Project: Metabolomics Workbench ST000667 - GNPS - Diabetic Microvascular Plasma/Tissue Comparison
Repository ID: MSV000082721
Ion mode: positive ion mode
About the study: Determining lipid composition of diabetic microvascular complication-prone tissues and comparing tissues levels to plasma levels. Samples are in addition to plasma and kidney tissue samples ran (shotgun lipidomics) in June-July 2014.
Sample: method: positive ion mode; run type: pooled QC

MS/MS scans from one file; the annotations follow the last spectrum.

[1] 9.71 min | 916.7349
491.372/4.4 C30H51O5+; 493.385/3.0; 571.468/23.0 C37H63O4+; 597.481/7.2; 599.495/12.1; 601.513/64.0; 603.529/32.8; 605.549/4.4 C39H73O4+; 615.494/17.0 C39H67O5+; 617.509/100.0 C39H69O5+; 619.525/36.7 C39H71O5+; 621.484/6.4 C41H65O4+; 645.485/5.9 C43H65O4+; 881.753/24.1; 899.763/62.7
[2] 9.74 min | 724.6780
339.289/34.0 C21H39O3+; 425.397/42.8 C27H53O3+; 689.642/100.0 C45H85O4+; 707.655/5.9 C45H87O5+; 724.677/37.1 precursor
[3] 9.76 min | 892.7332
241.193/0.7; 259.203/1.2; 261.221/0.7; 263.236/1.0 C18H31O+; 337.272/2.3 C21H37O3+; 571.471/1.7 C37H63O4+; 573.483/6.1; 575.502/0.8; 577.514/10.6 C37H69O4+; 578.518/1.3; 579.528/1.5; 591.493/1.5; 592.497/1.0 C36H66NO5+; 593.506/11.0; 595.468/21.9 C39H63O4+; 597.484/11.5 C39H65O4+; 599.499/17.8 C39H67O4+; 601.511/0.8; 618.517/1.5; 619.523/17.2; 621.482/2.2; 857.702/1.8 C57H93O5+; 875.706/19.9 C57H95O6+; 892.735/100.0 precursor
[4] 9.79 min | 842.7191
261.221/8.7 C18H29O+; 263.237/3.1; 311.258/4.1 C19H35O3+; 317.246/3.4; 543.439/9.0 C35H59O4+; 545.454/74.6 C35H61O4+; 547.469/74.1 C35H63O4+; 571.469/100.0 C37H63O4+; 573.485/34.3 C37H65O4+; 597.485/32.0 C39H65O4+; 599.500/38.8 C39H67O4+; 601.516/6.1 C39H69O4+; 807.681/10.6 C53H91O5+; 825.692/59.3 C53H93O6+; 840.007/4.5; 842.715/99.6 precursor
[5] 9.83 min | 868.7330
261.221/8.7 C18H29O+; 263.236/3.8 C18H31O+; 311.257/3.4 C19H35O3+; 317.247/3.5 C21H33O2+; 337.273/3.6 C21H37O3+; 523.452/2.9; 569.454/4.0 C37H61O4+; 571.469/78.0 C37H63O4+; 573.484/78.2 C37H65O4+; 575.498/3.0; 597.484/83.4 C39H65O4+; 599.500/22.4 C39H67O4+; 833.696/11.5 C55H93O5+; 851.707/69.2 C55H95O6+; 865.945/3.7; 868.732/100.0 precursor
[6] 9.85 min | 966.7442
217.016/6.3; 603.536/2.8; 621.484/22.4 C41H65O4+; 623.500/3.8 C41H67O4+; 695.496/2.6; 771.643/12.8; 772.645/77.7 C48H86NO6+; 949.721/3.6 C63H97O6+; 966.748/100.0 precursor
[7] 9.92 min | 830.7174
261.222/0.9; 263.238/1.0; 311.258/2.0 C19H35O3+; 337.272/1.9 C21H37O3+; 519.436/1.5; 521.453/2.0 C33H61O4+; 531.440/3.9 C34H59O4+; 533.454/16.9 C34H61O4+; 535.470/8.6 C34H63O4+; 545.455/3.5 C35H61O4+; 547.468/8.2 C35H63O4+; 549.483/2.0; 557.456/4.4 C36H61O4+; 559.469/17.0 C36H63O4+; 561.486/3.9 C36H65O4+; 563.501/1.3 C36H67O4+; 571.469/7.0 C37H63O4+; 573.484/25.6 C37H65O4+; 575.499/8.1 C37H67O4+; 585.482/3.3; 587.500/1.9 C38H67O4+; 589.518/1.1 C38H69O4+; 599.500/1.7 C39H67O4+; 601.518/5.8 C39H69O4+; 795.683/1.6 C52H91O5+; 813.690/9.3 C52H93O6+; 830.717/100.0 precursor
[8] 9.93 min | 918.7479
311.242/3.4; 337.272/1.6; 573.484/44.7 C37H65O4+; 597.483/1.5; 599.500/5.2 C39H67O4+; 601.515/4.8 C39H69O4+; 603.530/10.1 C39H71O4+; 605.548/2.0 C39H73O4+; 617.509/3.9 C39H69O5+; 619.526/12.8 C39H71O5+; 621.483/11.0 C41H65O4+; 623.499/1.4; 647.498/11.7 C43H67O4+; 883.769/2.9; 901.731/12.6 C59H97O6+; 918.751/100.0 precursor
[9] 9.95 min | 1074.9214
264.268/5.6 C18H34N+; 612.604/6.8; 630.614/17.3 C42H80NO2+; 1056.908/100.0 C66H122NO8+; 1074.917/44.8 precursor
[10] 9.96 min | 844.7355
237.221/7.0 C16H29O+; 245.226/3.1; 263.236/10.0 C18H31O+; 311.257/8.3 C19H35O3+; 337.272/3.5; 545.453/23.8 C35H61O4+; 547.467/80.4; 571.648/4.7; 573.482/100.0; 574.491/5.3; 574.850/4.0; 575.053/9.2; 575.240/3.6; 575.496/8.4; 599.499/24.0 C39H67O4+; 601.515/20.6 C39H69O4+; 809.697/9.0 C53H93O5+; 827.705/50.7; 842.020/6.7; 844.730/54.6 precursor
[11] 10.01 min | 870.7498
237.221/3.5; 245.226/3.6; 261.221/3.1; 263.237/10.1 C18H31O+; 311.258/4.9 C19H35O3+; 337.274/6.1 C21H37O3+; 571.469/16.5 C37H63O4+; 573.483/100.0; 575.051/3.6; 575.498/13.9; 599.498/85.6; 601.512/6.3; 835.711/9.9 C55H95O5+; 853.720/74.3; 867.950/5.7; 870.745/68.0 precursor
[12] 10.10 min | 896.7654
245.226/4.3 C18H29+; 261.221/8.2 C18H29O+; 263.236/11.1 C18H31O+; 317.246/3.0; 319.262/3.9; 337.272/10.9 C21H37O3+; 339.287/3.5; 525.462/4.2; 543.471/3.5; 573.483/3.6; 597.481/47.1; 599.496/100.0; 600.527/4.8; 600.894/5.0; 601.101/7.8; 601.292/5.8; 601.510/41.0 C38H67NO4+•; 603.528/3.2; 615.493/3.1; 617.509/4.4 C39H69O5+; 625.513/4.8; 767.615/3.3; 861.724/16.9; 879.733/99.0; 893.884/7.7; 896.760/63.2 precursor
[13] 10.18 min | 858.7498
261.220/1.1; 263.236/1.4 C18H31O+; 337.273/1.6 C21H37O3+; 339.288/1.2; 559.469/11.9 C36H63O4+; 561.484/34.5 C36H65O4+; 563.500/9.4 C36H67O4+; 571.466/2.1; 573.483/13.2; 575.498/12.0; 577.518/1.2; 585.482/11.8; 587.497/11.7; 589.513/2.0; 599.499/17.1 C39H67O4+; 601.515/17.0 C39H69O4+; 603.533/1.9 C39H71O4+; 823.714/1.6 C54H95O5+; 841.719/14.9; 851.707/1.6; 858.749/100.0 precursor
[14] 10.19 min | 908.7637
80.051/1.1; 161.136/0.9; 313.275/0.9; 337.273/1.2 C21H37O3+; 563.501/16.3 C36H67O4+; 575.498/3.9; 589.519/4.5 C38H69O4+; 601.526/2.4; 603.546/3.1 C43H71O+; 609.489/3.0 C40H65O4+; 611.495/2.6; 621.486/2.8 C41H65O4+; 623.491/2.3; 635.500/2.8 C42H67O4+; 637.499/0.9; 649.515/1.5 C43H69O4+; 825.694/2.7 C53H93O6+; 826.691/27.5 C52H92NO6+; 857.768/1.3; 891.736/6.9; 908.763/100.0 precursor
[15] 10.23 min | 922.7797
203.179/1.1; 269.227/1.1; 287.237/2.1 C20H31O+; 313.255/2.0; 337.273/2.1 C21H37O3+; 339.287/2.1 C21H39O3+; 575.499/13.4 C37H67O4+; 599.500/4.1 C39H67O4+; 601.516/28.4 C39H69O4+; 603.530/3.9; 623.501/13.6 C41H67O4+; 625.516/16.4 C41H69O4+; 627.536/0.9; 649.516/9.9 C43H69O4+; 651.529/2.3 C43H71O4+; 887.737/1.6; 905.753/18.7 C59H101O6+; 919.819/0.9; 922.779/100.0 precursor
[16] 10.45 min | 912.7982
587.505/0.9; 589.519/1.5 C38H69O4+; 599.502/15.3 C39H67O4+; 601.511/4.2; 603.524/1.2; 607.857/2.3; 608.858/4.1; 609.866/2.6; 610.871/3.0; 611.871/2.4; 613.518/9.9 C40H69O4+; 613.880/1.2; 615.528/27.2; 617.548/3.5 C40H73O4+; 625.522/1.1 C41H69O4+; 627.523/1.3; 877.746/1.6; 895.774/13.9 C58H103O6+; 912.796/100.0 precursor
[17] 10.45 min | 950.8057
295.242/0.8; 313.252/1.2 C22H33O+; 339.287/1.2 C21H39O3+; 601.516/3.6 C39H69O4+; 603.532/15.9 C39H71O4+; 629.547/1.3 C41H73O4+; 649.511/1.1; 651.532/20.3 C43H71O4+; 653.548/3.7 C43H73O4+; 677.547/1.0 C45H73O4+; 915.776/1.4 C61H103O5+; 933.785/11.8 C61H105O6+; 947.756/0.7; 950.812/100.0 precursor
[18] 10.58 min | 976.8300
144.102/1.7; 339.285/1.0; 577.518/1.2 C37H69O4+; 603.532/2.7 C39H71O4+; 629.541/1.6; 631.562/18.0 C41H75O4+; 649.510/3.2 C42H67NO4+•; 655.560/1.0; 677.545/4.3 C45H73O4+; 703.559/1.2; 855.726/1.8; 894.751/29.1 C57H100NO6+; 916.751/2.1; 934.750/1.0; 959.662/1.0; 959.794/5.1; 976.825/100.0 precursor

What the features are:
1 (916.7349): [M+NH4]+ of TG 56:10, C59H94O6 (rule-based lipid annotation). Only the total of carbons and double bonds is known.
2 (724.6780): Fragments are those of a diacylglycerol. Mass fits DG 18:1_24:0, C45H86O5, as [M+NH4]+.
3 (892.7332): triacylglycerol; TG 54:8; C57H94O6; [M+NH4]+. Sum composition; the individual chains are not resolved.
4 (842.7191): triacylglycerol; TG 50:5; C53H92O6; [M+NH4]+. Sum composition; the individual chains are not resolved.
5 (868.7330): Level 3: TG 52:6 | C55H94O6 | [M+NH4]+. Only the total of carbons and double bonds is known.
6 (966.7442): The ion is best explained as C63H100NO6+.
7 (830.7174): Lipid: TG 49:4 (C52H92O6, [M+NH4]+).
8 (918.7479): triacylglycerol; TG 56:9; C59H96O6; [M+NH4]+.
9 (1074.9214): Likely formula C66H123NO9 ([M+H]+, ion C66H124NO9+). Likely class: Sphingolipids. Confidence 0.96.
Possible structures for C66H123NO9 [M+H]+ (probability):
CCCCCCC=CCCCCCCCCCC(=O)OC1C(OCC(NC(=O)CCCCCCCCCCCCCC=CCCCCCCCC)C(O)C=CCCCCCCCCCCCCC)OC(CO)C(O)C1O (in silico): 0.17
something else: 0.83
10 (844.7355): Level 4: C53H98NO6+.
11 (870.7498): Formula only (level 4): ion C55H100NO6+; adduct uncertain.
12 (896.7654): Formula only (level 4): ion C57H102NO6+; adduct uncertain.
13 (858.7498): Composition C54H100NO6+; not identified further. Likely class: Glycerolipids.
14 (908.7637): Composition C58H102NO6+; not identified further. Likely class: Glycerolipids. Confidence 0.97.
15 (922.7797): Lipid: TG 56:7 (C59H100O6, [M+NH4]+). Sum composition; the individual chains are not resolved.
16 (912.7982): Level 3: TG 55:5 | C58H102O6 | [M+NH4]+. Sum composition; the individual chains are not resolved.
17 (950.8057): Likely formula C61H104O6 ([M+NH4]+, ion C61H108NO6+). Likely class: Glycerolipids.
18 (976.8300): Composition C63H110NO6+; not identified further. Likely class: Glycerolipids.
